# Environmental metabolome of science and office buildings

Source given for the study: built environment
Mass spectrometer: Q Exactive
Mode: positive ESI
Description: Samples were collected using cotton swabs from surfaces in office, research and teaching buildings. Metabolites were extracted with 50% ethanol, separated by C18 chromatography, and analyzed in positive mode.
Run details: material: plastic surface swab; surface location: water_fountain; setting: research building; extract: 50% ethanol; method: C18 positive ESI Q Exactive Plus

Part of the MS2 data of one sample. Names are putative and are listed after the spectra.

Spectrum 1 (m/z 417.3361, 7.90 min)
HIGH:
417.3403 [C27H45O3+ (precursor)] / 399.3262 [C27H43O2+ loss of H2O] / 95.0854 [C7H11+] / 81.0699 [C6H9+] / 381.3152 [C27H41O+ loss of 2 H2O]
MID:
247.2418 / 109.1011 [C8H13+] / 83.0855 [C6H11+] / 135.1168 [C10H15+] / 71.0855 [C5H11+] / 357.3148 / 97.1011 [C7H13+] / 57.0701 [C4H9+] / 121.1010 [C9H13+] / 145.1011 [C11H13+] / 93.0698 [C7H9+] / 69.0699 [C5H9+] / 133.1012 [C10H13+] / 107.0854 [C8H11+] / 305.2471 / 353.3197 / 339.3041 / 123.1168 [C9H15+] / 147.1166 [C11H15+] / 159.1167 [C12H15+] / 149.1323 [C11H17+] / 67.0543 [C5H7+] / 131.0854 [C10H11+] / 111.1168 [C8H15+] / 400.3299 / 191.1064 [C12H15O2+] / 161.1325 [C12H17+] / 119.0855 [C9H11+] / 253.2518 / 105.0699 [C8H9+] / 245.2263
Spectrum 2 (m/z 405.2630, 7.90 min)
HIGH:
127.1116 [C8H15O+] / 149.0232 [C8H5O3+] / 109.1011 [C8H13+]
MID:
71.0855 [C5H11+] / 57.0701 [C4H9+] / 113.0960 [C7H13O+]
LOW:
69.0699 [C5H9+] / 83.0855 [C6H11+] / 128.1150 / 95.0855 / 71.0491 / 85.1012 / 81.0698 / 67.0543 / 150.0266
Spectrum 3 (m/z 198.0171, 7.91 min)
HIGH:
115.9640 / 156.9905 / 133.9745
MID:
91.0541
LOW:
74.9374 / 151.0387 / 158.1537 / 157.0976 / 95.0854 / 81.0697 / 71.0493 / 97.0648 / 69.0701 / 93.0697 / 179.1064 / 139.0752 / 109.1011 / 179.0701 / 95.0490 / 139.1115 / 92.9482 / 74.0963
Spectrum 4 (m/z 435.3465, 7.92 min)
HIGH:
89.0596 / 71.0856 [C5H11+] / 95.0854 [C7H11+] / 57.0701 [C4H9+] / 399.3256 [C27H43O2+ loss of 2 H2O] / 417.3365 [C27H45O3+ loss of H2O] / 133.0859 / 81.0698 [C6H9+] / 381.3160 [C27H41O+ loss of 3 H2O] / 109.1011 [C8H13+]
MID:
85.1011 [C6H13+] / 107.0854 [C8H11+] / 93.0698 [C7H9+] / 83.0855 [C6H11+] / 353.3191 [C26H41+ loss of CH6O4] / 69.0700 [C5H9+] / 135.1166 [C10H15+] / 97.1012 [C7H13+] / 121.1012 [C9H13+] / 111.1168 [C8H15+] / 247.2412 [C18H31+ loss of C9H16O4] / 123.1167 [C9H15+] / 145.1012 [C11H13+] / 133.1009 [C10H13+] / 159.1165 [C12H15+] / 395.2542 / 149.1326 [C11H17+] / 147.1167 [C11H15+] / 239.1489 / 305.2477 [C20H33O2+ loss of C7H14O2] / 161.1320 [C12H17+] / 105.0697 [C8H9+] / 119.0855 [C9H11+] / 149.0233 [C8H5O3+] / 357.3152 [C25H41O+ loss of C2H6O3] / 400.3296
Spectrum 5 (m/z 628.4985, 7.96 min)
HIGH:
89.0596 [C4H9O2+] / 133.0858 [C6H13O3+]
MID:
71.0855 [C5H11+] / 57.0701 [C4H9+] / 177.1120 [C8H17O4+] / 85.1011 [C6H13+] / 611.4723 [C32H67O10+ loss of NH3] / 73.0647 [C4H9O+]
LOW:
130.0862 / 87.0440 [C4H7O2+] / 117.0909 [C6H13O2+] / 285.2786 [C18H37O2+] / 97.1011 [C7H13+] / 415.2536 [C18H39O10+] / 628.5008 [C32H70NO10+ (precursor)] / 83.0855 [C6H11+] / 329.3048 / 221.1380 / 111.1168 / 69.0699 / 107.0703 / 131.0701 / 90.0630 / 99.1168
Spectrum 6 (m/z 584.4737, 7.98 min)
HIGH:
89.0596 [C4H9O2+] / 133.0858 [C6H13O3+]
MID:
71.0855 [C5H11+] / 57.0701 [C4H9+] / 177.1120 [C8H17O4+] / 85.1011 [C6H13+] / 567.4463 [C30H63O9+ loss of NH3] / 371.2271 [C16H35O9+]
LOW:
130.0863 / 73.0648 [C4H9O+] / 285.2786 [C18H37O2+] / 87.0440 [C4H7O2+] / 117.0909 [C6H13O2+] / 97.1012 [C7H13+] / 83.0854 [C6H11+] / 329.3049 / 584.4789 [C30H66NO9+ (precursor)] / 107.0702 / 221.1381 / 283.1752 / 69.0699 / 111.1168 / 99.1168 / 119.0522 / 90.0629 / 568.4518 / 131.0702 / 147.0471
Spectrum 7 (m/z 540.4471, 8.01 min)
HIGH:
89.0596 / 133.0858
MID:
71.0855 [C5H11+] / 57.0701 [C4H9+] / 85.1011 [C6H13+] / 177.1120 / 523.4202 [C28H59O8+ loss of NH3] / 327.2009 [C14H31O8+]
LOW:
130.0862 / 73.0647 [C4H9O+] / 285.2786 [C18H37O2+] / 97.1011 [C7H13+] / 117.0908 [C6H13O2+] / 83.0854 / 329.3045 / 87.0440 / 69.0699 / 524.4235 / 221.1380 / 107.0703 / 111.1169 / 283.1749 / 239.1485 / 99.1167 / 540.4478 [C28H62NO8+ (precursor)]
Spectrum 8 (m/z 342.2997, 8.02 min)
HIGH:
128.0705 [C6H10NO2+] / 163.0751 / 105.0334 [C7H5O+] / 111.0440 [C6H7O2+] / 100.0756 [C5H10NO+]
MID:
129.0545 [C6H9O3+] / 101.0597 [C5H9O2+] / 147.0650 / 57.0701 [C4H9+] / 90.0550 [C3H8NO2+] / 95.0854 [C7H11+] / 71.0855 [C5H11+]
LOW:
81.0699 [C6H9+] / 83.0852 [C6H11+] / 109.1010 [C8H13+] / 69.0699 [C5H9+] / 55.0545 [C4H7+] / 67.0543 [C5H7+] / 83.0491 [C5H7O+] / 325.2517 / 97.1011 [C7H13+] / 85.1014 [C6H13+] / 123.1168 / 82.0651 / 240.2318 / 135.1165 / 149.1322 / 121.1009 / 85.0647 / 313.3291 / 107.0856 / 324.2387 / 76.0391 / 70.0800
Spectrum 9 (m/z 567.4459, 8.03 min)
HIGH:
89.0596 [C4H9O2+] / 133.0858 [C6H13O3+]
MID:
71.0856 [C5H11+] / 57.0701 [C4H9+] / 269.2473 [C17H33O2+] / 85.1011 [C6H13+] / 177.1120 [C8H17O4+] / 130.0862 / 283.2630 [C18H35O2+]
LOW:
73.0648 [C4H9O+] / 87.0440 [C4H7O2+] / 117.0909 [C6H13O2+] / 83.0855 [C6H11+] / 97.1012 [C7H13+] / 161.0456 / 69.0699 / 368.3519 / 111.1167 / 107.0704 / 285.2782 / 183.0587 / 99.1167 / 139.0326 / 90.0629 / 371.2278
Spectrum 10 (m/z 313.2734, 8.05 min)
HIGH:
313.2737 [C19H37O3+ (precursor)] / 57.0701 [C4H9+] / 71.0855 [C5H11+]
MID:
85.1011 [C6H13+] / 95.0854 [C7H11+] / 271.2823 / 81.0699 [C6H9+] / 83.0854 [C6H11+] / 57.0338 [C3H5O+] / 109.1011 [C8H13+] / 69.0699 [C5H9+] / 97.1011 [C7H13+]
LOW:
91.0542 [C7H7+] / 67.0543 [C5H7+] / 123.1167 [C9H15+ loss of C10H22O3] / 257.2474 [C16H33O2+ loss of C3H4O] / 239.2364 [C16H31O+ loss of C3H6O2] / 55.0545 [C4H7+] / 232.0757 / 149.0231 / 89.0597 / 103.0753 [C5H11O2+] / 137.1323 [C10H17+ loss of C9H20O3] / 298.2727 / 111.1168 [C8H15+] / 272.2859 / 72.0888 / 270.2795 / 117.9594 / 282.0225 / 85.0648 / 58.0735 / 135.1166 / 115.9641 / 71.0491 / 99.1168
Spectrum 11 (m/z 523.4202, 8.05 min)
HIGH:
89.0596 / 133.0858
MID:
71.0855 [C5H11+] / 57.0701 [C4H9+] / 85.1011 [C6H13+] / 177.1120 / 269.2473 [C17H33O2+] / 130.0862
LOW:
73.0648 [C4H9O+] / 97.1012 [C7H13+] / 87.0440 [C4H7O2+] / 83.0855 [C6H11+] / 117.0909 / 69.0699 / 327.2010 / 111.1168 / 107.0702 / 283.2630 / 285.2785
Spectrum 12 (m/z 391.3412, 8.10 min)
HIGH:
89.0596 / 133.0858 / 71.0855 [C5H11+]
MID:
57.0701 [C4H9+] / 149.0232 / 195.1226 [C8H19O5+ loss of C14H28] / 85.1011 [C6H13+]
LOW:
391.3415 [C22H47O5+ (precursor)] / 107.0702 [C4H11O3+] / 130.0862 / 177.1120 / 151.0963 [C6H15O4+] / 167.0337 / 73.0647 / 97.1011 / 83.0854 / 69.0699 / 90.0629 / 269.2474 / 99.1168
Spectrum 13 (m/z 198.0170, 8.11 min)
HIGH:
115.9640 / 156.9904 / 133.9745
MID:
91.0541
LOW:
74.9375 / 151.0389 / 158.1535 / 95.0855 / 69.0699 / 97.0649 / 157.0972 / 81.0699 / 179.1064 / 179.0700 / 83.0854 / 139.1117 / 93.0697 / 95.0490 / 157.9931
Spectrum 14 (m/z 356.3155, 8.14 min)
HIGH:
72.0808 [C4H10N+] / 118.0862 [C5H12NO2+]
MID:
90.0550 [C3H8NO2+] / 95.0855 [C7H11+] / 57.0701 [C4H9+] / 83.0856 [C6H11+] / 71.0855 [C5H11+] / 81.0699 [C6H9+] / 109.1011 [C8H13+]
LOW:
97.1012 [C7H13+] / 55.0545 [C4H7+] / 309.9001 / 69.0699 [C5H9+] / 338.3048 [C21H40NO2+ loss of H2O] / 85.1010 [C6H13+] / 67.0543 [C5H7+] / 339.2688 / 72.0445 / 356.3145 [C21H42NO3+ (precursor)] / 111.1165 / 123.1167 / 135.1167 / 310.3105 / 121.1013 / 338.2570 / 107.0856 / 339.2304 / 73.0841 / 310.8992 / 147.1169 / 149.1322 / 332.9170 / 161.1328 / 86.0964 / 119.0898
Spectrum 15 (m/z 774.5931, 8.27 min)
HIGH:
89.0597 [C4H9O2+] / 133.0859 [C6H13O3+]
MID:
71.0856 [C5H11+] / 57.0702 [C4H9+] / 177.1120 [C8H17O4+] / 87.0440 [C4H7O2+] / 85.1012 [C6H13+] / 117.0909 [C6H13O2+] / 73.0648 [C4H9O+]
LOW:
130.0862 / 97.1012 [C7H13+] / 299.2940 [C19H39O2+] / 131.0703 [C6H11O3+] / 83.0854 [C6H11+] / 69.0699 / 757.5665 / 111.1170 / 221.1382 / 343.3202 / 107.0701 / 99.1168 / 90.0628 / 283.1742 / 161.1167 / 175.0966 / 59.0494
Spectrum 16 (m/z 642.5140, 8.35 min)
HIGH:
89.0597 [C4H9O2+] / 133.0859 [C6H13O3+]
MID:
71.0856 [C5H11+] / 57.0702 [C4H9+] / 177.1121 [C8H17O4+] / 85.1012 [C6H13+] / 625.4883 [C33H69O10+ loss of NH3] / 130.0862
LOW:
87.0440 [C4H7O2+] / 73.0648 [C4H9O+] / 117.0909 [C6H13O2+] / 299.2943 [C19H39O2+] / 97.1012 [C7H13+] / 415.2539 [C18H39O10+] / 642.5193 [C33H72NO10+ (precursor)] / 83.0855 [C6H11+] / 221.1384 [C10H21O5+] / 343.3201 [C21H43O3+] / 111.1168 / 69.0700 / 311.2944 / 99.1169 / 131.0703 / 107.0702 / 90.0630 / 283.1748
Spectrum 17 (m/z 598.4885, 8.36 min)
HIGH:
89.0597 / 133.0859
MID:
71.0856 [C5H11+] / 57.0702 [C4H9+] / 177.1122 / 85.1012 [C6H13+] / 581.4626 [C31H65O9+ loss of NH3] / 371.2275 [C16H35O9+] / 130.0863
LOW:
73.0648 [C4H9O+] / 117.0910 [C6H13O2+] / 97.1012 [C7H13+] / 87.0441 [C4H7O2+] / 299.2940 [C19H39O2+] / 59.0494 [C3H7O+] / 83.0855 [C6H11+] / 111.1169 / 343.3201 / 598.4911 [C31H68NO9+ (precursor)] / 69.0700 / 221.1379 / 107.0703 / 283.1748 / 99.1168 / 582.4641
Spectrum 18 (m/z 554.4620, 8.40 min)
HIGH:
89.0597 / 133.0859
MID:
71.0856 [C5H11+] / 57.0702 [C4H9+] / 85.1012 [C6H13+] / 177.1121 / 537.4363 [C29H61O8+ loss of NH3] / 327.2012 [C14H31O8+] / 130.0862
LOW:
73.0648 [C4H9O+] / 299.2942 [C19H39O2+] / 97.1012 [C7H13+] / 117.0910 [C6H13O2+] / 83.0855 [C6H11+] / 87.0440 [C4H7O2+] / 343.3203 / 221.1382 / 111.1168 / 99.1168 / 69.0699 / 538.4400 / 283.1752 / 239.1486 / 107.0703 / 554.4619 [C29H64NO8+ (precursor)]

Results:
1 (417.3361): Level 3: related to the [M+H-H2O]+ ion of cholestan-6-oxo-3,5-diol (LMST01010126), CC(C)CCCC(C)C1CCC2C3CC(=O)C4(O)CC(O)CCC4(C)C3CCC12C, with +O (+15.9949 Da). Ion formula C27H45O3+. The link is tentative.
2 (405.2630): Likely formula C24H36O5 ([M+H]+, ion C24H37O5+). Likely class: Benzene and substituted derivatives.
3 (198.0171): No annotation.
4 (435.3465): Ion formula C27H47O4+; adduct and structure open.
Structure candidates for C27H46O4 [M+H]+, most likely first: 0.05 cholest-7-en-3beta,5alpha,6alpha,9alpha-tetrol, CC(C)CCCC(C)C1CCC2C3=CC(O)C4(O)CC(O)CCC4(C)C3(O)CCC21C; 0.04 CC(C)CCCC(C)C1CCC2C3CC(=O)OC4(O)CC(O)CCC4(C)C3CCC12C (in silico); 0.04 CC(C)CCCC(C)C1CCC2C3OC(=O)CC4C(O)C(O)CCC4(C)C3CCC12C; 0.87 other
5 (628.4985): Ion formula C32H70NO10+; adduct and structure open. Likely class: Organooxygen compounds.
6 (584.4737): Ion formula C30H66NO9+; adduct and structure open. Likely class: Organooxygen compounds.
7 (540.4471): Likely formula C28H58O8 ([M+NH4]+, ion C28H62NO8+). Likely class: Organooxygen compounds.
Structure candidates for C28H58O8 [M+NH4]+, most likely first: 0.48 CCCCCCCCCCCCCCOCCOCCOCCOCCOCCOCCOCCO; 0.52 other
8 (342.2997): Likely formula C20H39NO3 ([M+H]+, ion C20H40NO3+). Likely class: Fatty Acyls.
Structure candidates for C20H39NO3 [M+H]+, most likely first: 0.07 CCCCCCCCCCCCCCOC(=O)CCCCC(N)=O (in silico); 0.03 CCCCCCCCCCCCCCNC(=O)CCCCC(=O)O (in silico); 0.90 other
9 (567.4459): Likely formula C30H62O9 ([M+H]+, ion C30H63O9+). Likely class: Organooxygen compounds.
Structure candidates for C30H62O9 [M+H]+, most likely first: 0.51 CCCCCCCCCCCCCCOCCOCCOCCOCCOCCOCCOCCOCCO; 0.49 other
10 (313.2734): Ion formula C19H37O3+; adduct and structure open. Likely class: Glycerolipids.
11 (523.4202): Ion formula C28H59O8+; adduct and structure open. Likely class: Organooxygen compounds.
12 (391.3412): Ion formula C22H47O5+; adduct and structure open. Likely class: Organooxygen compounds.
13 (198.0170): No annotation.
14 (356.3155): Likely formula C21H41NO3 ([M+H]+, ion C21H42NO3+). Likely class: Carboxylic acids and derivatives.
15 (774.5931): Likely formula C39H80O13 ([M+NH4]+, ion C39H84NO13+). Likely class: Organooxygen compounds.
Structure candidates for C39H80O13 [M+NH4]+, most likely first: 0.49 CCCCCCCCCCCCCCCOCCOCCOCCOCCOCCOCCOCCOCCOCCOCCOCCOCCO; 0.51 other
16 (642.5140): Ion formula C33H72NO10+; adduct and structure open. Likely class: Organooxygen compounds.
17 (598.4885): Ion formula C31H68NO9+; adduct and structure open. Likely class: Organooxygen compounds.
18 (554.4620): Ion formula C29H64NO8+; adduct and structure open. Likely class: Organooxygen compounds.
